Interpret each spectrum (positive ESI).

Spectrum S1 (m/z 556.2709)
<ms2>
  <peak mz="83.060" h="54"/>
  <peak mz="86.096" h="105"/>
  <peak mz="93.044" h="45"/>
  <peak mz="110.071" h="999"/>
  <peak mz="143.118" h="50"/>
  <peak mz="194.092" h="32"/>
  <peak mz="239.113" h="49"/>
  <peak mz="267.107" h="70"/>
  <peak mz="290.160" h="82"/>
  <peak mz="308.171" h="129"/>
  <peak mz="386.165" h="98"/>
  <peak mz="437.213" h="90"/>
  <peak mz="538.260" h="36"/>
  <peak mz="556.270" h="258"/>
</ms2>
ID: Likely formula C23H37N7O9 ([M+H]+, ion C23H38N7O9+). Likely class: Polypeptides. Retention 70 s.
Peaks:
556.270 = C23H38N7O9+ (precursor)
437.213 = C19H29N6O6+
386.165 = C15H24N5O7+
143.118 = C7H15N2O+
110.071 = C5H8N3+
93.044 = C5H5N2+
86.096 = C5H12N+
83.060 = C4H7N2+

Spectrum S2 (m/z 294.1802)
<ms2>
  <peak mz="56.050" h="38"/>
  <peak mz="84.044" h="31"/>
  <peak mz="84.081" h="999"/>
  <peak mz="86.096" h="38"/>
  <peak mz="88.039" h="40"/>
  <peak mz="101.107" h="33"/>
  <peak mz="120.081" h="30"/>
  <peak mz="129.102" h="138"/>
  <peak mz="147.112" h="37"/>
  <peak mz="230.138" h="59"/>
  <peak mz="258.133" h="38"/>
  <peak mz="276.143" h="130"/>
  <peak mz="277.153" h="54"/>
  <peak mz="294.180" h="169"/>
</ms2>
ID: Ion formula C15H24N3O3+; adduct and structure open. Retention 75 s.
Peaks:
294.180 = C15H24N3O3+ (precursor)
277.153 = C15H21N2O3+
129.102 = C6H13N2O+
88.039 = C3H6NO2+
84.081 = C5H10N+

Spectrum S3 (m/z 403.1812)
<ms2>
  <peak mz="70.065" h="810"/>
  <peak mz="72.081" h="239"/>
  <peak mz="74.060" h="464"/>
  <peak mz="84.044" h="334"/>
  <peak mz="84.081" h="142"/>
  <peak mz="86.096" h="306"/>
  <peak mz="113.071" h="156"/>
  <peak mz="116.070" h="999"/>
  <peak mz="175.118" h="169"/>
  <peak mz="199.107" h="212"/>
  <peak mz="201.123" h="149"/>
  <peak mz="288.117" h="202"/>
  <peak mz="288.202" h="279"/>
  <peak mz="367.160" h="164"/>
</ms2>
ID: Likely formula C16H26N4O8 ([M+H]+, ion C16H27N4O8+). Retention 78 s.
Peaks:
367.160 = C16H23N4O6+
288.117 = C11H18N3O6+
201.123 = C9H17N2O3+
199.107 = C9H15N2O3+
175.118 = C6H15N4O2+
116.070 = C5H10NO2+
113.071 = C5H9N2O+
86.096 = C5H12N+
84.081 = C5H10N+
84.044 = C4H6NO+
74.060 = C3H8NO+
72.081 = C4H10N+
70.065 = C4H8N+
Possible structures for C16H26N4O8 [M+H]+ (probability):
CC(O)C(NC(=O)CNC(=O)C(N)CCC(=O)O)C(=O)N1CCCC1C(=O)O (in silico): 18%
not listed: 82%

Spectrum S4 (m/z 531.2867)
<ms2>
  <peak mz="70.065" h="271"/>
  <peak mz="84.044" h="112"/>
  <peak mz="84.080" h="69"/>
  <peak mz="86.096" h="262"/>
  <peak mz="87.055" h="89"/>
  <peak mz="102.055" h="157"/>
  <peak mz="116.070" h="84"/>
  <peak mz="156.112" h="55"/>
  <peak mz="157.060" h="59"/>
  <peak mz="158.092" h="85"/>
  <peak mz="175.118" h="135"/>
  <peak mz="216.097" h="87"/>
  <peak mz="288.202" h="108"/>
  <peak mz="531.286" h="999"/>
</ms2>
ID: Likely formula C21H38N8O8 ([M+H]+, ion C21H39N8O8+). Likely class: Polypeptides. Retention 81 s.
Peaks:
531.286 = C21H39N8O8+ (precursor)
288.202 = C12H26N5O3+
216.097 = C8H14N3O4+
175.118 = C6H15N4O2+
158.092 = C6H12N3O2+
157.060 = C6H9N2O3+
156.112 = C7H14N3O+
116.070 = C5H10NO2+
102.055 = C4H8NO2+
87.055 = C3H7N2O+
86.096 = C5H12N+
84.080 = C5H10N+
84.044 = C4H6NO+
70.065 = C4H8N+
Possible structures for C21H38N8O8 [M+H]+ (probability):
CC(C)CC(NC(=O)C(CCC(=O)O)NC(=O)C(N)CC(N)=O)C(=O)NC(CCCNC(=N)N)C(=O)O (in silico): 15%
CCC(C)C(NC(=O)C(CCC(=O)O)NC(=O)C(N)CC(N)=O)C(=O)NC(CCCNC(=N)N)C(=O)O (in silico): 5%
not listed: 80%

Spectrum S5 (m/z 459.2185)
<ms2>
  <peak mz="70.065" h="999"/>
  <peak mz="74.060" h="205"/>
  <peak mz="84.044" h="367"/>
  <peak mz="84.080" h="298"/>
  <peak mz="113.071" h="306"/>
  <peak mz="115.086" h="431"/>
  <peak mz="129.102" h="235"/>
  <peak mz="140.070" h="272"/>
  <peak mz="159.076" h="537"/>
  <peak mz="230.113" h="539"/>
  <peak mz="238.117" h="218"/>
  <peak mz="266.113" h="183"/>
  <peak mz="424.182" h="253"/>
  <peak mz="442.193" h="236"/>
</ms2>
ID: Ion formula C18H31N6O8+; adduct and structure open. Likely class: Polypeptides. Retention 83 s.
Peaks:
442.193 = C18H28N5O8+
424.182 = C18H26N5O7+
266.113 = C12H16N3O4+
238.117 = C11H16N3O3+
230.113 = C9H16N3O4+
159.076 = C6H11N2O3+
140.070 = C7H10NO2+
129.102 = C6H13N2O+
115.086 = C5H11N2O+
113.071 = C5H9N2O+
84.080 = C5H10N+
84.044 = C4H6NO+
74.060 = C3H8NO+
70.065 = C4H8N+

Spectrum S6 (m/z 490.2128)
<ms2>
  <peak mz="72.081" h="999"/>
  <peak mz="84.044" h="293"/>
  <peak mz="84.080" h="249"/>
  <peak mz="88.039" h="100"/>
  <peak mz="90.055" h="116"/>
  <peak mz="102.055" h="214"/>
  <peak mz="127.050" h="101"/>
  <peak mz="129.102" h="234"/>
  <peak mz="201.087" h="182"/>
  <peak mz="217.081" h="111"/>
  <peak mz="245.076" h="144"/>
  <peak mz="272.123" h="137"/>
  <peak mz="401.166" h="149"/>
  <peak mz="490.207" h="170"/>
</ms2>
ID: Likely formula C19H31N5O10 ([M+H]+, ion C19H32N5O10+). Likely class: Polypeptides. Retention 84 s.
Peaks:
490.207 = C19H32N5O10+ (precursor)
401.166 = C16H25N4O8+
272.123 = C11H18N3O5+
245.076 = C9H13N2O6+
217.081 = C8H13N2O5+
201.087 = C8H13N2O4+
129.102 = C6H13N2O+
127.050 = C5H7N2O2+
102.055 = C4H8NO2+
90.055 = C3H8NO2+
88.039 = C3H6NO2+
84.080 = C5H10N+
84.044 = C4H6NO+
72.081 = C4H10N+
Possible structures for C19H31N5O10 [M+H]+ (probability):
CC(NC(=O)C(CCC(=O)O)NC(=O)C(CC(=O)O)NC(=O)CNC(=O)C(N)C(C)C)C(=O)O (in silico): 21%
not listed: 79%

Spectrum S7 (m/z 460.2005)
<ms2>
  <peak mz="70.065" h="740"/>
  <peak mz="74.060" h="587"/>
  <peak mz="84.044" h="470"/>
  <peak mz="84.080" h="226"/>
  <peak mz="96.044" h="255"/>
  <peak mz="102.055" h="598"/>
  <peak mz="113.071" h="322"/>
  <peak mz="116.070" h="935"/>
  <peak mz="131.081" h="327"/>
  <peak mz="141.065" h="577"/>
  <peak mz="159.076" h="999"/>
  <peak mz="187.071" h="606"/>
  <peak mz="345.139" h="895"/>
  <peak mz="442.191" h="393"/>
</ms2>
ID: Likely formula C18H29N5O9 ([M+H]+, ion C18H30N5O9+). Likely class: Polypeptides. Retention 84 s.
Peaks:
442.191 = C18H28N5O8+
345.139 = C13H21N4O7+
187.071 = C7H11N2O4+
159.076 = C6H11N2O3+
141.065 = C6H9N2O2+
131.081 = C5H11N2O2+
116.070 = C5H10NO2+
113.071 = C5H9N2O+
102.055 = C4H8NO2+
96.044 = C5H6NO+
84.080 = C5H10N+
84.044 = C4H6NO+
74.060 = C3H8NO+
70.065 = C4H8N+
Possible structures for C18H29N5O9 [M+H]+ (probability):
CC(O)C(NC(=O)CNC(=O)C(CCC(=O)O)NC(=O)CN)C(=O)N1CCCC1C(=O)O (in silico): 12%
not listed: 88%

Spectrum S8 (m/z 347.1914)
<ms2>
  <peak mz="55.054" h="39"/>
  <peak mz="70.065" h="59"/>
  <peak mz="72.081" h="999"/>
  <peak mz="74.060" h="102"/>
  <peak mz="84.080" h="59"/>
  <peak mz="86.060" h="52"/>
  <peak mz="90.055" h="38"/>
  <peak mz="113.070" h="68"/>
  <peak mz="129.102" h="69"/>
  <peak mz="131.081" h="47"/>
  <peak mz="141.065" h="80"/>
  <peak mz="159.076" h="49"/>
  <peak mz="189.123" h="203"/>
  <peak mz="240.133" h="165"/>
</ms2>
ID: Likely formula C14H26N4O6 ([M+H]+, ion C14H27N4O6+). Likely class: Polypeptides. Retention 85 s.
Peaks:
240.133 = C11H18N3O3+
189.123 = C8H17N2O3+
159.076 = C6H11N2O3+
141.065 = C6H9N2O2+
131.081 = C5H11N2O2+
129.102 = C6H13N2O+
113.070 = C5H9N2O+
86.060 = C4H8NO+
84.080 = C5H10N+
74.060 = C3H8NO+
72.081 = C4H10N+
70.065 = C4H8N+

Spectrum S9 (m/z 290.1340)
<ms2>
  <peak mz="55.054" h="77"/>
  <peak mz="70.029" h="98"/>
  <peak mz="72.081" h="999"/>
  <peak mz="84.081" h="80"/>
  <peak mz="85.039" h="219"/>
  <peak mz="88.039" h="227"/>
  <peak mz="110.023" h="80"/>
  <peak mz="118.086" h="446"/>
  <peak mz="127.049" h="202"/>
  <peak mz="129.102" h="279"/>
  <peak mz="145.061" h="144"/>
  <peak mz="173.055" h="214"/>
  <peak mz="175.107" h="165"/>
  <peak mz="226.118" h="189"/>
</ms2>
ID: Likely formula C11H19N3O6 ([M+H]+, ion C11H20N3O6+). Likely class: Polypeptides. Retention 86 s.
Peaks:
226.118 = C10H16N3O3+
175.107 = C7H15N2O3+
173.055 = C6H9N2O4+
145.061 = C5H9N2O3+
129.102 = C6H13N2O+
127.049 = C5H7N2O2+
118.086 = C5H12NO2+
110.023 = C5H4NO2+
88.039 = C3H6NO2+
85.039 = C3H5N2O+
84.081 = C5H10N+
72.081 = C4H10N+
70.029 = C3H4NO+
55.054 = C4H7+
Possible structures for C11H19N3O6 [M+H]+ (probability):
Asp-Gly-Val, CC(C)C(NC(=O)CNC(=O)C(N)CC(=O)O)C(=O)O: 43%
not listed: 57%

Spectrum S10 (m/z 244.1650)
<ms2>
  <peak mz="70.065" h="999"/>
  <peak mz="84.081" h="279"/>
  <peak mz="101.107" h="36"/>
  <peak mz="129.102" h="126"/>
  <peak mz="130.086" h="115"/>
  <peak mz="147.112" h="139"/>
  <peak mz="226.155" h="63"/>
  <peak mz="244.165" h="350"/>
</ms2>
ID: Ion formula C11H22N3O3+; adduct and structure open. Retention 89 s.
Peaks:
244.165 = C11H22N3O3+ (precursor)
226.155 = C11H20N3O2+
147.112 = C6H15N2O2+
130.086 = C6H12NO2+
129.102 = C6H13N2O+
84.081 = C5H10N+
70.065 = C4H8N+

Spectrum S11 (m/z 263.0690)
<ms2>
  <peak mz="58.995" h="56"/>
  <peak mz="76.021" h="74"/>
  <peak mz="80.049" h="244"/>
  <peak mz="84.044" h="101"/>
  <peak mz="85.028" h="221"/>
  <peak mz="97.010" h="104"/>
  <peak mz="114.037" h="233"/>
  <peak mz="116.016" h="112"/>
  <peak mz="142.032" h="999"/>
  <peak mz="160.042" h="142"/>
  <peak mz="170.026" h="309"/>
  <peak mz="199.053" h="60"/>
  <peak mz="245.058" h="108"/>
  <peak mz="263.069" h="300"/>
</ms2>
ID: Ion formula C9H15N2O5S+; adduct and structure open. Likely class: Carboxylic acids and derivatives. Retention 90 s.
Peaks:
263.069 = C9H15N2O5S+ (precursor)
245.058 = C9H13N2O4S+
199.053 = C8H11N2O2S+
170.026 = C7H8NO2S+
160.042 = C6H10NO2S+
142.032 = C6H8NOS+
116.016 = C4H6NOS+
114.037 = C5H8NS+
97.010 = C5H5S+
85.028 = C4H5O2+
84.044 = C4H6NO+
80.049 = C5H6N+
76.021 = C2H6NS+
58.995 = C2H3S+
Possible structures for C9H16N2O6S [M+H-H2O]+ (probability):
O=C(O)CCC(O)NC(CS)C(=O)NCC(=O)O (in silico): 16%
not listed: 84%

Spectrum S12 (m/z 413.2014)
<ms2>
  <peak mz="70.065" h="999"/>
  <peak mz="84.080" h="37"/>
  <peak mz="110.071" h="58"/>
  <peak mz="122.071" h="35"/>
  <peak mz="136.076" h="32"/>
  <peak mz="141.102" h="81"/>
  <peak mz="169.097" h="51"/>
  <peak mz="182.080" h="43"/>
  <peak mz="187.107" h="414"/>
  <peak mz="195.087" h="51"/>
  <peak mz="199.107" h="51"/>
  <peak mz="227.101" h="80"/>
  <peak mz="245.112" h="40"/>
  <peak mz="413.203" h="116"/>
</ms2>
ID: Likely formula C18H28N4O7 ([M+H]+, ion C18H29N4O7+). Retention 91 s.
Peaks:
413.203 = C18H29N4O7+ (precursor)
245.112 = C10H17N2O5+
227.101 = C10H15N2O4+
199.107 = C9H15N2O3+
195.087 = C8H11N4O2+
187.107 = C8H15N2O3+
182.080 = C9H12NO3+
169.097 = C8H13N2O2+
141.102 = C7H13N2O+
110.071 = C5H8N3+
70.065 = C4H8N+
Possible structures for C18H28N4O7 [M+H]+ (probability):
CC(NC(=O)C1CCCN1C(=O)C(CCC(=O)O)NC(=O)C1CCCN1)C(=O)O (in silico): 20%
not listed: 80%

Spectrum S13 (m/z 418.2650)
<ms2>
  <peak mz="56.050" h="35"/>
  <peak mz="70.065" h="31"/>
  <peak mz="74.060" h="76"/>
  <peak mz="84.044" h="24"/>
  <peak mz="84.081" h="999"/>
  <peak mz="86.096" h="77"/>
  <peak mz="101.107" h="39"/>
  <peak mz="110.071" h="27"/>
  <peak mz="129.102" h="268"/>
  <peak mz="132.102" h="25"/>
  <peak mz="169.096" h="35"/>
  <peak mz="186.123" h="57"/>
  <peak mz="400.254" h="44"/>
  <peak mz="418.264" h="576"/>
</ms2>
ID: Likely formula C18H35N5O6 ([M+H]+, ion C18H36N5O6+). Likely class: Polypeptides. Retention 93 s.
Peaks:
418.264 = C18H36N5O6+ (precursor)
400.254 = C18H34N5O5+
186.123 = C8H16N3O2+
129.102 = C6H13N2O+
86.096 = C5H12N+
84.081 = C5H10N+
74.060 = C3H8NO+
Possible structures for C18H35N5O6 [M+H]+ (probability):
CC(C)CC(NC(=O)C(NC(=O)CNC(=O)C(N)CCCCN)C(C)O)C(=O)O (in silico): 7%
CCC(C)C(NC(=O)C(NC(=O)CNC(=O)C(N)CCCCN)C(C)O)C(=O)O (in silico): 3%
not listed: 90%

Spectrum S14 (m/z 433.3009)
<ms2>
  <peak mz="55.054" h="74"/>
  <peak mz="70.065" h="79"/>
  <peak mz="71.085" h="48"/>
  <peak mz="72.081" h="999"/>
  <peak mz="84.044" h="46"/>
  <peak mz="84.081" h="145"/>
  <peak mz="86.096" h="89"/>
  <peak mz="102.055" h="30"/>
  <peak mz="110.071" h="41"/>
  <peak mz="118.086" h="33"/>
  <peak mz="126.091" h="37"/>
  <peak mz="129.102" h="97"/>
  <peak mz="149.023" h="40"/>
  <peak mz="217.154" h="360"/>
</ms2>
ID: Ion formula C20H41N4O6+; adduct and structure open. Likely class: Carboxylic acids and derivatives. Retention 93 s.
Peaks:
217.154 = C10H21N2O3+
149.023 = C8H5O3+
129.102 = C6H13N2O+
110.071 = C5H8N3+
86.096 = C5H12N+
84.081 = C5H10N+
84.044 = C4H6NO+
72.081 = C4H10N+
71.085 = C5H11+
70.065 = C4H8N+
55.054 = C4H7+
Possible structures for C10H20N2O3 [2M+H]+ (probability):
Valylvaline, CC(C)C(N)C(=O)NC(C(=O)O)C(C)C: 30%
2-(2-aminopentanoylamino)-3-methylbutanoic acid, CCCC(N)C(=O)NC(C(=O)O)C(C)C: 5%
not listed: 65%

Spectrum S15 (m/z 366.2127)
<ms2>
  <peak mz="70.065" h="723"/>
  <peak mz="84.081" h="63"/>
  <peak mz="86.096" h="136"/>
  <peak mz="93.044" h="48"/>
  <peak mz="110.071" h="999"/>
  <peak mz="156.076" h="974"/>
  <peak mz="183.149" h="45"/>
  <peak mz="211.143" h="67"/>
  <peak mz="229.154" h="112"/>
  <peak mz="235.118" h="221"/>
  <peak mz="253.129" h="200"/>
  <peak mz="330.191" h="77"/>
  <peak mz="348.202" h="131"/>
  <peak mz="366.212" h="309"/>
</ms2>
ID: Likely formula C17H27N5O4 ([M+H]+, ion C17H28N5O4+). Retention 94 s.
Peaks:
366.212 = C17H28N5O4+ (precursor)
348.202 = C17H26N5O3+
330.191 = C17H24N5O2+
253.129 = C11H17N4O3+
235.118 = C11H15N4O2+
229.154 = C11H21N2O3+
211.143 = C11H19N2O2+
183.149 = C10H19N2O+
156.076 = C6H10N3O2+
110.071 = C5H8N3+
93.044 = C5H5N2+
86.096 = C5H12N+
84.081 = C5H10N+
70.065 = C4H8N+
Possible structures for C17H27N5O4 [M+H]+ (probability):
CC(C)CC(N)C(=O)N1CCCC1C(=O)NC(Cc1cnc[nH]1)C(=O)O: 49%
CCC(C)C(N)C(=O)N1CCCC1C(=O)NC(Cc1cnc[nH]1)C(=O)O: 6%
not listed: 45%

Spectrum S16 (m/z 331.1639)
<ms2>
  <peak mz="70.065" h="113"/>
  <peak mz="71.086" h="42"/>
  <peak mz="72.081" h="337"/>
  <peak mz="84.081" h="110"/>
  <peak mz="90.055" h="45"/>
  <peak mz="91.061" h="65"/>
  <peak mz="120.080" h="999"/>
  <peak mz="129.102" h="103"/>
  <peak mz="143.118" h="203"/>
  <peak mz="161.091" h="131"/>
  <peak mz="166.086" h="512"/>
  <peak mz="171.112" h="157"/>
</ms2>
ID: Ion formula C18H23N2O4+; adduct and structure open. Retention 102 s.
Peaks:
171.112 = C8H15N2O2+
166.086 = C9H12NO2+
161.091 = C6H13N2O3+
143.118 = C7H15N2O+
129.102 = C6H13N2O+
120.080 = C8H10N+
90.055 = C3H8NO2+
84.081 = C5H10N+
72.081 = C4H10N+
71.086 = C5H11+
70.065 = C4H8N+

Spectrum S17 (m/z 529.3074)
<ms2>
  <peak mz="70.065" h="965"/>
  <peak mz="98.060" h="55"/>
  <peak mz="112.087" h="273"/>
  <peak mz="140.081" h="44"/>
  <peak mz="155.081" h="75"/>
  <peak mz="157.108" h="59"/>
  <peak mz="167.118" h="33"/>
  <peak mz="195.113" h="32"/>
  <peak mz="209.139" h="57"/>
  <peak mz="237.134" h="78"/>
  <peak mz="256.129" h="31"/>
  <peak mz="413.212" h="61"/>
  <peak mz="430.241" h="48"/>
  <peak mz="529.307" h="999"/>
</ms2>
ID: Likely formula C22H40N8O7 ([M+H]+, ion C22H41N8O7+). Likely class: Polypeptides. Retention 107 s.
Peaks:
529.307 = C22H41N8O7+ (precursor)
413.212 = C17H29N6O6+
237.134 = C11H17N4O2+
209.139 = C10H17N4O+
157.108 = C6H13N4O+
155.081 = C7H11N2O2+
140.081 = C6H10N3O+
112.087 = C5H10N3+
98.060 = C5H8NO+
70.065 = C4H8N+
Possible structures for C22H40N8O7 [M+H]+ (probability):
CC(C)C(NC(=O)C(NC(=O)CNC(=O)C1CCCN1C(=O)C(N)CCCNC(=N)N)C(C)O)C(=O)O (in silico): 11%
not listed: 89%

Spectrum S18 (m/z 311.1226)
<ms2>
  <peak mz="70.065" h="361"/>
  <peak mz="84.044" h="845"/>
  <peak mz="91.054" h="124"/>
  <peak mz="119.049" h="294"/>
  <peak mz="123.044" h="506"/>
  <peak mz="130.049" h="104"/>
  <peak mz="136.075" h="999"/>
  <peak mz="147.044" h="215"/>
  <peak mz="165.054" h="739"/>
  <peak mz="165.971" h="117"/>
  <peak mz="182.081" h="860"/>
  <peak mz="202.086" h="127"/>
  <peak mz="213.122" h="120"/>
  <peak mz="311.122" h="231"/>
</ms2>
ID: [M+H]+ of C14H18N2O6. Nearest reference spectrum Glutamyltyrosine, C(=O)(O)C(Cc1ccc(O)cc1)N=C(O)CCC(N)C(=O)O; the fit is partial, so an isomer is as likely. Retention 109 s.
Peaks:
311.122 = C14H19N2O6+ (precursor)
202.086 = C12H12NO2+
182.081 = C9H12NO3+
165.054 = C9H9O3+
147.044 = C9H7O2+
136.075 = C8H10NO+
130.049 = C5H8NO3+
123.044 = C7H7O2+
119.049 = C8H7O+
91.054 = C7H7+
84.044 = C4H6NO+

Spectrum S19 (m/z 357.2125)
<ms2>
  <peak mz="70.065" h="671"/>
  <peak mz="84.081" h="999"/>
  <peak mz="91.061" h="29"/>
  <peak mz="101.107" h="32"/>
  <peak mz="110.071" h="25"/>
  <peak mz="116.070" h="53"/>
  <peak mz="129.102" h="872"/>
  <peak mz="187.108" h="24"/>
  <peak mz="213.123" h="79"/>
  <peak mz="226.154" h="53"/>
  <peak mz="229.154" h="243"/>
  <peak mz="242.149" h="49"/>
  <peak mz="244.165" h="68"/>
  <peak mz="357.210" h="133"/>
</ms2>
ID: Likely formula C16H28N4O5 ([M+H]+, ion C16H29N4O5+). Likely class: Carboxylic acids and derivatives. Retention 113 s.
Peaks:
357.210 = C16H29N4O5+ (precursor)
244.165 = C11H22N3O3+
242.149 = C11H20N3O3+
229.154 = C11H21N2O3+
226.154 = C11H20N3O2+
213.123 = C10H17N2O3+
129.102 = C6H13N2O+
116.070 = C5H10NO2+
84.081 = C5H10N+
70.065 = C4H8N+
Possible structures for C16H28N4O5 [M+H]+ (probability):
CC(=O)NC(C)C(=O)NC(CCCCN)C(=O)N1CCCC1C(=O)O (in silico): 18%
not listed: 82%

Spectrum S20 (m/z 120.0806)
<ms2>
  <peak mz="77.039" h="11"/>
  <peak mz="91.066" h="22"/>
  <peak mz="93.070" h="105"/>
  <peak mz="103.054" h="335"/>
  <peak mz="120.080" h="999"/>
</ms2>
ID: Ion formula C8H10N+; adduct and structure open. Possibly formed in the source. Retention 114 s.
Peaks:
120.080 = C8H10N+ (precursor)
103.054 = C8H7+
93.070 = C7H9+

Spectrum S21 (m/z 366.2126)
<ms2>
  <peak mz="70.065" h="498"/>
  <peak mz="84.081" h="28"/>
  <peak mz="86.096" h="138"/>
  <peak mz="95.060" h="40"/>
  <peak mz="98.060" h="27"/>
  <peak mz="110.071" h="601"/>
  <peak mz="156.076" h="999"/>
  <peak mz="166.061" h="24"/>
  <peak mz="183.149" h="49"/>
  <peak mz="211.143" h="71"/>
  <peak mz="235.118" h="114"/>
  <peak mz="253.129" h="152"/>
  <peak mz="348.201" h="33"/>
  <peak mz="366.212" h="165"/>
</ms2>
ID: Likely formula C17H27N5O4 ([M+H]+, ion C17H28N5O4+). Retention 120 s.
Peaks:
366.212 = C17H28N5O4+ (precursor)
253.129 = C11H17N4O3+
235.118 = C11H15N4O2+
211.143 = C11H19N2O2+
183.149 = C10H19N2O+
156.076 = C6H10N3O2+
110.071 = C5H8N3+
95.060 = C5H7N2+
86.096 = C5H12N+
70.065 = C4H8N+
Possible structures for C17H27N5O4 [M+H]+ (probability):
CC(C)CC(N)C(=O)N1CCCC1C(=O)NC(Cc1cnc[nH]1)C(=O)O: 49%
CCC(C)C(N)C(=O)N1CCCC1C(=O)NC(Cc1cnc[nH]1)C(=O)O: 6%
not listed: 45%

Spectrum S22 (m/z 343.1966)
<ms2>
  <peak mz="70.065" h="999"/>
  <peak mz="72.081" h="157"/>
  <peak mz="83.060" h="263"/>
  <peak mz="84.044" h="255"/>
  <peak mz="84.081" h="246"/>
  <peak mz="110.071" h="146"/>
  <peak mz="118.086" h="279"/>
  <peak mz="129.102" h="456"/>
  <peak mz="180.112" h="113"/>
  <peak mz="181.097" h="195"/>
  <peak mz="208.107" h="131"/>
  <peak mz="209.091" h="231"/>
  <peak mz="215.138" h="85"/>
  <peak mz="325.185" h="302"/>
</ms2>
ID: Tentative composition C15H27N4O5+. This ion alone may not settle the call. Retention 121 s.
Peaks:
325.185 = C15H25N4O4+
215.138 = C10H19N2O3+
209.091 = C10H13N2O3+
208.107 = C10H14N3O2+
181.097 = C9H13N2O2+
180.112 = C9H14N3O+
129.102 = C6H13N2O+
118.086 = C5H12NO2+
110.071 = C5H8N3+
84.081 = C5H10N+
84.044 = C4H6NO+
83.060 = C4H7N2+
72.081 = C4H10N+
70.065 = C4H8N+

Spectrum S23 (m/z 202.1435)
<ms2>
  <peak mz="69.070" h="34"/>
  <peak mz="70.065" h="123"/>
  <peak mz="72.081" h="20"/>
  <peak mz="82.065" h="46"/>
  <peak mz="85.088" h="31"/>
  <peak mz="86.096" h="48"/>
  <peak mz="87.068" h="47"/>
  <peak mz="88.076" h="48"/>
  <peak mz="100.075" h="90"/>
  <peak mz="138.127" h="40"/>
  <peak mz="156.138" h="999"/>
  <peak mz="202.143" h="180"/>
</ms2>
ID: Likely formula C10H19NO3 ([M+H]+, ion C10H20NO3+). Likely class: Carboxylic acids and derivatives. Retention 124 s.
Peaks:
202.143 = C10H20NO3+ (precursor)
156.138 = C9H18NO+
138.127 = C9H16N+
100.075 = C5H10NO+
88.076 = C4H10NO+
86.096 = C5H12N+
82.065 = C5H8N+
70.065 = C4H8N+
Possible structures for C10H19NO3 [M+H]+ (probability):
CC(=O)C(C)NC(CC(C)C)C(=O)O (in silico): 8%
CCC(C)C(NC(C)C(C)=O)C(=O)O (in silico): 7%
not listed: 85%

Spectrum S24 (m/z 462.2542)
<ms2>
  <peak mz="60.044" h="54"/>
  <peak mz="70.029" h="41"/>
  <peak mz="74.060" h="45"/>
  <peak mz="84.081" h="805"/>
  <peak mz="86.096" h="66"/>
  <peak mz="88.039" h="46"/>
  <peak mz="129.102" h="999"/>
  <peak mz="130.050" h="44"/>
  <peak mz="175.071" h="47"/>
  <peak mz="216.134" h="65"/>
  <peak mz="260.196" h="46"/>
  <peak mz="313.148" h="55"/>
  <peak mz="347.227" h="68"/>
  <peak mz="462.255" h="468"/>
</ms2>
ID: Likely formula C19H35N5O8 ([M+H]+, ion C19H36N5O8+). Likely class: Polypeptides. Retention 127 s.
Peaks:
462.255 = C19H36N5O8+ (precursor)
347.227 = C15H31N4O5+
260.196 = C12H26N3O3+
216.134 = C9H18N3O3+
175.071 = C6H11N2O4+
130.050 = C5H8NO3+
129.102 = C6H13N2O+
88.039 = C3H6NO2+
86.096 = C5H12N+
84.081 = C5H10N+
74.060 = C3H8NO+
70.029 = C3H4NO+
60.044 = C2H6NO+
Possible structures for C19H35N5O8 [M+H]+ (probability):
CC(C)CC(NC(=O)C(CCCCN)NC(=O)C(CO)NC(=O)C(N)CC(=O)O)C(=O)O (in silico): 14%
CCC(C)C(NC(=O)C(CCCCN)NC(=O)C(CO)NC(=O)C(N)CC(=O)O)C(=O)O (in silico): 7%
not listed: 79%

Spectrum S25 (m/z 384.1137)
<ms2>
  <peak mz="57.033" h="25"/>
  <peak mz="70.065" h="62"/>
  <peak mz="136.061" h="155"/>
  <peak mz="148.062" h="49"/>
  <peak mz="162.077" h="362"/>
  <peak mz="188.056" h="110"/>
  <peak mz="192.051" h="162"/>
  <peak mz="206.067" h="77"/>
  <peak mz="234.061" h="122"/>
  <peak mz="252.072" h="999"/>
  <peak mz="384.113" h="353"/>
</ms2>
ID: Neutral formula C14H17N5O8 ([M+H]+); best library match S-N6-succinyladenosine, SMILES O1C(CO)C(O)C(O)C1n1cnc2c(NC(CC(=O)O)C(=O)O)ncnc21. Class: Nucleosides, nucleotides, and analogues > Purine nucleosides. Retention 131 s.
Peaks:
384.113 = C14H18N5O8+ (precursor)
252.072 = C9H10N5O4+
234.061 = C9H8N5O3+
206.067 = C8H8N5O2+
192.051 = C7H6N5O2+
188.056 = C8H6N5O+
162.077 = C7H8N5+
148.062 = C6H6N5+
136.061 = C5H6N5+ protonated adenine

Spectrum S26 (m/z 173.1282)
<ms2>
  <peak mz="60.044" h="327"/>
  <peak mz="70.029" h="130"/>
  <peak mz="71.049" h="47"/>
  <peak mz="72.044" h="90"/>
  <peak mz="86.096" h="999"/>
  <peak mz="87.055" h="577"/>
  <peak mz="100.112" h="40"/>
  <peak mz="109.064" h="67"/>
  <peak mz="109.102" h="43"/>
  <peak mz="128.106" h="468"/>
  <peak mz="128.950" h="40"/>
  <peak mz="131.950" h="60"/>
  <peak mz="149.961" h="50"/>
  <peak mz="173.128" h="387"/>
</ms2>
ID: Ion formula C8H17N2O2+; adduct and structure open. Likely class: Carboxylic acids and derivatives. Possibly formed in the source. Retention 132 s.
Peaks:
173.128 = C8H17N2O2+ (precursor)
128.106 = C7H14NO+
109.064 = C7H9O+
100.112 = C6H14N+
87.055 = C3H7N2O+
86.096 = C5H12N+
72.044 = C3H6NO+
71.049 = C4H7O+
70.029 = C3H4NO+
60.044 = C2H6NO+

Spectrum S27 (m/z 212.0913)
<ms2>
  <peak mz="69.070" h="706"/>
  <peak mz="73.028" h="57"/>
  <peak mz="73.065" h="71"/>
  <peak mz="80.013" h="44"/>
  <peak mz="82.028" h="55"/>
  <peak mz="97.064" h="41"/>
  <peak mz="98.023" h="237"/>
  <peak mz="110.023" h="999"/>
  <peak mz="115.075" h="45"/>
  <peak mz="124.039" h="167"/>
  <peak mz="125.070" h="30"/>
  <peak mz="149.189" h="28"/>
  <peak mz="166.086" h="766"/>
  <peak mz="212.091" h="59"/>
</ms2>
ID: Ion formula C10H14NO4+; adduct and structure open. Likely class: Carboxylic acids and derivatives. Retention 133 s.
Peaks:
212.091 = C10H14NO4+ (precursor)
166.086 = C9H12NO2+
124.039 = C6H6NO2+
115.075 = C6H11O2+
110.023 = C5H4NO2+
98.023 = C4H4NO2+
97.064 = C6H9O+
82.028 = C4H4NO+
80.013 = C4H2NO+
73.065 = C4H9O+
73.028 = C3H5O2+
69.070 = C5H9+

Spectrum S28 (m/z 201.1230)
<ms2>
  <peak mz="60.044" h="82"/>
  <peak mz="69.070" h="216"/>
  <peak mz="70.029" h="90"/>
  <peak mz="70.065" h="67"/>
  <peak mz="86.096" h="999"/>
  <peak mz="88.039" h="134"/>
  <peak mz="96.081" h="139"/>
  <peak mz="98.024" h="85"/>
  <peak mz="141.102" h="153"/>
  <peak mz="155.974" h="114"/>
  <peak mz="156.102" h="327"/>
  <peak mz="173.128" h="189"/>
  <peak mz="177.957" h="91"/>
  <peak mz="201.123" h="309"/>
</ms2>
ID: Ion formula C9H17N2O3+; adduct and structure open. Retention 135 s.
Peaks:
201.123 = C9H17N2O3+ (precursor)
173.128 = C8H17N2O2+
156.102 = C8H14NO2+
141.102 = C7H13N2O+
98.024 = C4H4NO2+
96.081 = C6H10N+
88.039 = C3H6NO2+
86.096 = C5H12N+
70.065 = C4H8N+
70.029 = C3H4NO+
69.070 = C5H9+
60.044 = C2H6NO+

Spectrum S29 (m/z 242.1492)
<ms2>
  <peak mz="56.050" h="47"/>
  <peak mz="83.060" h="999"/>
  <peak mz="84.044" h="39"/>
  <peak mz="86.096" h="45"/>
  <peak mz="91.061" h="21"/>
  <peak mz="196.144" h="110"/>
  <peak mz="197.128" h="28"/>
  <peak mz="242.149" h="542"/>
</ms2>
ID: Ion formula C11H20N3O3+; adduct and structure open. Likely class: Carboxylic acids and derivatives. Retention 135 s.
Peaks:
242.149 = C11H20N3O3+ (precursor)
196.144 = C10H18N3O+
86.096 = C5H12N+
83.060 = C4H7N2+
56.050 = C3H6N+

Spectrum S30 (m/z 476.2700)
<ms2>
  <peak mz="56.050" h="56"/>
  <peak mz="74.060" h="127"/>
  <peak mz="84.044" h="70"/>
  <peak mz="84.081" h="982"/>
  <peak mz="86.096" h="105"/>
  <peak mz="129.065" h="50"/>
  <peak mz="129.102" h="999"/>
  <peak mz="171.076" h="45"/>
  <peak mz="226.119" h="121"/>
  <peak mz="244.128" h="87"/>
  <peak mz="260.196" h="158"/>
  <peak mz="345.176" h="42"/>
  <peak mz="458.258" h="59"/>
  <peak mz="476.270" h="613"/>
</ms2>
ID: Likely formula C20H37N5O8 ([M+H]+, ion C20H38N5O8+). Retention 136 s.
Peaks:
476.270 = C20H38N5O8+ (precursor)
458.258 = C20H36N5O7+
345.176 = C14H25N4O6+
260.196 = C12H26N3O3+
244.128 = C10H18N3O4+
171.076 = C7H11N2O3+
129.102 = C6H13N2O+
129.065 = C5H9N2O2+
86.096 = C5H12N+
84.081 = C5H10N+
84.044 = C4H6NO+
74.060 = C3H8NO+
56.050 = C3H6N+
Possible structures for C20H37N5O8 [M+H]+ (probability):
CC(C)CC(NC(=O)C(CCCCN)NC(=O)C(CC(=O)O)NC(=O)C(N)C(C)O)C(=O)O (in silico): 9%
CCC(C)C(NC(=O)C(CCCCN)NC(=O)C(CC(=O)O)NC(=O)C(N)C(C)O)C(=O)O (in silico): 4%
not listed: 87%

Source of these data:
Organism or sample type: Homo sapiens
Acquired on: Q Exactive
Sample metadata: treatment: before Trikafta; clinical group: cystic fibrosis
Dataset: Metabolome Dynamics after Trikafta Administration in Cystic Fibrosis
Tags: Cystic fibrosis, TRIKAFTA
Accession: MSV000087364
